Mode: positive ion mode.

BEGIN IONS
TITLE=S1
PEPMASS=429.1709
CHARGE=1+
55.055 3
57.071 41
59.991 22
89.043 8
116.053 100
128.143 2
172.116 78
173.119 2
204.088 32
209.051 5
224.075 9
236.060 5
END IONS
Unassigned. RT = 38.5 min

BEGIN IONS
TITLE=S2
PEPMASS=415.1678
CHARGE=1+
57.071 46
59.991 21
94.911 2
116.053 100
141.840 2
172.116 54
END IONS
No confident match or formula. RT = 38.5 min

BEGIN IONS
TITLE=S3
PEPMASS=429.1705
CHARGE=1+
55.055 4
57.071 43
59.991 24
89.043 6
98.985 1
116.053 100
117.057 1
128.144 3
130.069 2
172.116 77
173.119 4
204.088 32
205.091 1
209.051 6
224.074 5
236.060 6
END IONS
Unassigned. RT = 38.5 min

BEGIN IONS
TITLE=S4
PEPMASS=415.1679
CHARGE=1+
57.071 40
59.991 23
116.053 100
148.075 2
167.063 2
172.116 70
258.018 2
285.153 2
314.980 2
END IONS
Unknown. RT = 38.5 min

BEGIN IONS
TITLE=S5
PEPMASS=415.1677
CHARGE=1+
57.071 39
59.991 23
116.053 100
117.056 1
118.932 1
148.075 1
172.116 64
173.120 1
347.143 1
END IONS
No confident match or formula. RT = 38.5 min

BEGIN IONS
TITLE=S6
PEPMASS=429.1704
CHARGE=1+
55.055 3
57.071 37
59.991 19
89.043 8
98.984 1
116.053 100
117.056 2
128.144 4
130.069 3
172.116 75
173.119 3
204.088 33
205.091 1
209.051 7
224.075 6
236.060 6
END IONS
No confident match or formula. RT = 38.5 min

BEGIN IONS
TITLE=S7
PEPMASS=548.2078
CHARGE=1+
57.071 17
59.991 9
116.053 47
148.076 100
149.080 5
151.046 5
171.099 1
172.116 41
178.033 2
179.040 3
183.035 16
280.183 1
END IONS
Ion C25H29F3N7O2S+; neutral C25H28F3N7O2S, RDBE 14; structure open. RT = 38.6 min

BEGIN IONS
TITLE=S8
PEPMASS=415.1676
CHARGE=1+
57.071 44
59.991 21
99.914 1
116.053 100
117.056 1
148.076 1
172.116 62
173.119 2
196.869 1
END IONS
Unassigned. RT = 38.6 min

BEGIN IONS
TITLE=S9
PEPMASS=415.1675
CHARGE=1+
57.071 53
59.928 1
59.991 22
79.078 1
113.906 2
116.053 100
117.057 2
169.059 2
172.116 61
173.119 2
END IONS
No confident match or formula. RT = 38.6 min

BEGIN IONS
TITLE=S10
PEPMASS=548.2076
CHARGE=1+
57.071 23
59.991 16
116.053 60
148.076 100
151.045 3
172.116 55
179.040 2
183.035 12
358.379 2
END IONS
Level 4: C25H28F3N7O2S | [M+H]+. RT = 38.6 min

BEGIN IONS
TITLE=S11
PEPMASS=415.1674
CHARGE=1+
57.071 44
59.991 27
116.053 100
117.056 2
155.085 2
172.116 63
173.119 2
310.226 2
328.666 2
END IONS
No confident match or formula. RT = 38.6 min

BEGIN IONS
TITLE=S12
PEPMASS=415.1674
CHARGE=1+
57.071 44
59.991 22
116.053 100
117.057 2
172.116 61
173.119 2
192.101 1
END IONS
Not annotated. RT = 38.7 min

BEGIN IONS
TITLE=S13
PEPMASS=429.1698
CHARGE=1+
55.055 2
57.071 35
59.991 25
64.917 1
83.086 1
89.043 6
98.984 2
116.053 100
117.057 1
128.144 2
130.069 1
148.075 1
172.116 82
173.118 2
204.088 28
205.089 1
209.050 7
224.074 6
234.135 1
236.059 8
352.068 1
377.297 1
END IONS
No annotation. RT = 38.7 min

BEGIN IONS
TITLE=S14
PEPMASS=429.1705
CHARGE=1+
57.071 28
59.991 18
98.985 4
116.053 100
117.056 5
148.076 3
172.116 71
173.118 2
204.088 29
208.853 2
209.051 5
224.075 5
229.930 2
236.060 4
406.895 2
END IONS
No confident match or formula. RT = 38.8 min

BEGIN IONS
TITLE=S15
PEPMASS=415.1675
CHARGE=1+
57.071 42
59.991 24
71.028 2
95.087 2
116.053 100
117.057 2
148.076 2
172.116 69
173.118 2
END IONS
No confident match or formula. RT = 38.9 min

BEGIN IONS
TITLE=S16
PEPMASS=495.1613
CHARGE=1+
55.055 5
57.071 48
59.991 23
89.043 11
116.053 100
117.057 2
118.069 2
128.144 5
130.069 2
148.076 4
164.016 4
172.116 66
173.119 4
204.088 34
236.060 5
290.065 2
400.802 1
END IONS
Unknown. RT = 38.9 min

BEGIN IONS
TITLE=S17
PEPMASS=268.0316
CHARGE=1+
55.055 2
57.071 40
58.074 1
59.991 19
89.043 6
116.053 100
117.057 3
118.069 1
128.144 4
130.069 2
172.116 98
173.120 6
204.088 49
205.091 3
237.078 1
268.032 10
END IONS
Not annotated. RT = 39.3 min

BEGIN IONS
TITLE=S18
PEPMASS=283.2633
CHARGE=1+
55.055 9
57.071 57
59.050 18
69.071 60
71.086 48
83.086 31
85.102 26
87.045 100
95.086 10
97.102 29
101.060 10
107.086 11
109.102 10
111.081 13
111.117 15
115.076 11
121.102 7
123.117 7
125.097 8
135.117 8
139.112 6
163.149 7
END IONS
Ion formula C18H35O2+; adduct and structure open. Likely class: Fatty Acyls. RT = 39.4 min

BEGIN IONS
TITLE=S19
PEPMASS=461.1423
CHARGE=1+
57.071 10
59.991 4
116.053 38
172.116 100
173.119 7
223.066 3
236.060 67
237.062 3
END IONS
Unknown. RT = 39.4 min

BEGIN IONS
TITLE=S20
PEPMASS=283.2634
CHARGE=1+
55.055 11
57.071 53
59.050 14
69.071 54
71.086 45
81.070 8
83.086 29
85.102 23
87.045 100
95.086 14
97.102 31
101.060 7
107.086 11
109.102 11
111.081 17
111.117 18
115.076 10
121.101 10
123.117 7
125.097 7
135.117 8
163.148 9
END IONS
Ion formula C18H35O2+; adduct and structure open. Likely class: Fatty Acyls. RT = 39.4 min

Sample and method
Source given for the study: environmental samples
Study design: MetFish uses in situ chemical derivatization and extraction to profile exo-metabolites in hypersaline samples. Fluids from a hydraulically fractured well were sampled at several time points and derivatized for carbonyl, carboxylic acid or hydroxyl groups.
Material: fracking fluid
Method: hydroxyl derivatization
Title: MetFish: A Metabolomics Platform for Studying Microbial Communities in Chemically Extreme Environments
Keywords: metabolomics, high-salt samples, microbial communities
